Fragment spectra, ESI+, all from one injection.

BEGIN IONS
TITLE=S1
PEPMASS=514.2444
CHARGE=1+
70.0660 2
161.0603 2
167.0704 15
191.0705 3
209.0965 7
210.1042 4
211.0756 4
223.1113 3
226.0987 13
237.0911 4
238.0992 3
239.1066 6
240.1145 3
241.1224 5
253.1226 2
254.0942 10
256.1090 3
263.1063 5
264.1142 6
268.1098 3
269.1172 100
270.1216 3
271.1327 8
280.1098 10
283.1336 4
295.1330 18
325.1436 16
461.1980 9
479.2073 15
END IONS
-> Ion C28H36NO8+, likely [M+NH4]+ of C28H32O8; structure open. CE 27.5.
Annotated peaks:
- 479.2073 C28H31O7+ (loss of H2O + NH3)
- 325.1436 C20H21O4+
- 295.1330 C19H19O3+
- 280.1098 C18H16O3+•
- 271.1327 C17H19O3+
- 269.1172 C17H17O3+
- 263.1063 C18H15O2+
- 254.0942 C16H14O3+•
- 241.1224 C16H17O2+
- 239.1066 C16H15O2+
- 226.0987 C15H14O2+•
- 211.0756 C14H11O2+
- 209.0965 C15H13O+
- 167.0704 C9H11O3+

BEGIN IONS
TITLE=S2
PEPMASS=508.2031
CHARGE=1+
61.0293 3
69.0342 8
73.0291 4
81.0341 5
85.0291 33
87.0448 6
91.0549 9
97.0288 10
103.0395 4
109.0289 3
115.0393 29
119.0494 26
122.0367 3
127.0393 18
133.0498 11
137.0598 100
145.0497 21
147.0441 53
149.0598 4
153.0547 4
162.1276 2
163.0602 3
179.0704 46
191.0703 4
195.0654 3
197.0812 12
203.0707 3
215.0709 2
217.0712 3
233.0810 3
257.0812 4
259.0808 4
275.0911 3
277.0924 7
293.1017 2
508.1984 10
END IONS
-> Ion C21H34NO13+, likely [M+NH4]+ of C21H30O13; structure open. Likely class: Organooxygen compounds. CE 27.5.
Annotated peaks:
- 508.1984 C21H34NO13+ precursor
- 277.0924 C11H17O8+
- 259.0808 C11H15O7+
- 257.0812 C15H13O4+
- 197.0812 C10H13O4+
- 179.0704 C10H11O3+
- 147.0441 C9H7O2+
- 145.0497 C6H9O4+
- 137.0598 C8H9O2+
- 133.0498 C5H9O4+
- 127.0393 C6H7O3+
- 119.0494 C8H7O+
- 115.0393 C5H7O3+
- 97.0288 C5H5O2+
- 91.0549 C7H7+
- 87.0448 C4H7O2+
- 85.0291 C4H5O2+
- 81.0341 C5H5O+
- 69.0342 C4H5O+
Candidates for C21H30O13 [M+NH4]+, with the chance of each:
- COc1cc(CCC(=O)O)ccc1OC1OC(COC2OCC(O)C(O)C2O)C(O)C(O)C1O (in silico) 0.10
- other 0.90

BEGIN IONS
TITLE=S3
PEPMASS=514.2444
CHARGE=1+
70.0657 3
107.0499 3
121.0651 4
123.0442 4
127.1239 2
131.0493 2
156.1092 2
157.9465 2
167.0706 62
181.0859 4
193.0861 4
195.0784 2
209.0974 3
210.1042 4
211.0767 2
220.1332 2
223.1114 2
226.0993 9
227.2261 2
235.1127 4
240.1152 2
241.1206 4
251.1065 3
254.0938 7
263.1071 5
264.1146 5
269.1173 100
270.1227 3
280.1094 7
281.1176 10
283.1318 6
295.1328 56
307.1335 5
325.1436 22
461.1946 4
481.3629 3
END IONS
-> Ion C28H36NO8+, likely [M+NH4]+ of C28H32O8; structure open. CE 27.5.
Annotated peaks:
- 461.1946 C28H29O6+ (loss of 2 H2O + NH3)
- 325.1436 C20H21O4+
- 307.1335 C20H19O3+
- 295.1328 C19H19O3+
- 281.1176 C18H17O3+
- 269.1173 C17H17O3+
- 263.1071 C18H15O2+
- 167.0706 C9H11O3+
- 121.0651 C8H9O+

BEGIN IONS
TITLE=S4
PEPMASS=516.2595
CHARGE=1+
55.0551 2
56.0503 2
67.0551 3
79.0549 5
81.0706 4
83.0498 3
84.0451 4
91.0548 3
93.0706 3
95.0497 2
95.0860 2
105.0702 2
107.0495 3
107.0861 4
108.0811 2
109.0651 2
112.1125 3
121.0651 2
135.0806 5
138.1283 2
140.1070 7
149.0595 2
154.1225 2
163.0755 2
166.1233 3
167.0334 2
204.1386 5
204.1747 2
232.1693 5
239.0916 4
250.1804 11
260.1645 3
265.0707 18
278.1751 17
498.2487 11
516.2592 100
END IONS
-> Ion formula C28H38NO8+; adduct and structure open. CE 27.5.
Annotated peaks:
- 516.2592 C28H38NO8+ precursor
- 498.2487 C28H36NO7+ (loss of H2O)
- 278.1751 C16H24NO3+
- 265.0707 C13H13O6+
- 260.1645 C16H22NO2+
- 250.1804 C15H24NO2+
- 239.0916 C12H15O5+
- 232.1693 C15H22NO+
- 204.1747 C14H22N+
- 204.1386 C13H18NO+
- 167.0334 C8H7O4+
- 166.1233 C10H16NO+
- 163.0755 C10H11O2+
- 154.1225 C9H16NO+
- 149.0595 C9H9O2+
- 140.1070 C8H14NO+
- 138.1283 C9H16N+
- 135.0806 C9H11O+
- 121.0651 C8H9O+
- 112.1125 C7H14N+
- 109.0651 C7H9O+
- 108.0811 C7H10N+
- 107.0861 C8H11+
- 107.0495 C7H7O+
- 105.0702 C8H9+
- 95.0860 C7H11+
- 95.0497 C6H7O+
- 93.0706 C7H9+
- 91.0548 C7H7+
- 84.0451 C4H6NO+
- 83.0498 C5H7O+
- 81.0706 C6H9+
- 79.0549 C6H7+
- 67.0551 C5H7+
- 56.0503 C3H6N+
- 55.0551 C4H7+

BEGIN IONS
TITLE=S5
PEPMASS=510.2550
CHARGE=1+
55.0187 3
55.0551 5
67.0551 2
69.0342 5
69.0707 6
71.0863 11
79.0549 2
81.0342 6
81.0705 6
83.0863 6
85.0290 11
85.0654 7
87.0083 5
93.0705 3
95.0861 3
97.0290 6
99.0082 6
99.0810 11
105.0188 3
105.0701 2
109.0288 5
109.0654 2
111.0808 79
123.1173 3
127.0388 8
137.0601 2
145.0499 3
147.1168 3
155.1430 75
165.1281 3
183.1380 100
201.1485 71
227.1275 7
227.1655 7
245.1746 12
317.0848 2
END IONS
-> Ion C22H40NO12+, likely [M+NH4]+ of C22H36O12; structure open. CE 27.5.
Annotated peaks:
- 245.1746 C13H25O4+
- 227.1275 C12H19O4+
- 201.1485 C11H21O3+
- 183.1380 C11H19O2+
- 155.1430 C10H19O+
- 127.0388 C6H7O3+
- 111.0808 C7H11O+
- 109.0288 C6H5O2+
- 99.0810 C6H11O+
- 99.0082 C4H3O3+
- 97.0290 C5H5O2+
- 87.0083 C3H3O3+
- 85.0654 C5H9O+
- 85.0290 C4H5O2+
- 83.0863 C6H11+
- 81.0705 C6H9+
- 81.0342 C5H5O+
- 71.0863 C5H11+
- 69.0707 C5H9+
- 69.0342 C4H5O+
- 55.0551 C4H7+

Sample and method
Species named by the depositors: Stemona japonica
Instrument: Q Exactive
Dataset: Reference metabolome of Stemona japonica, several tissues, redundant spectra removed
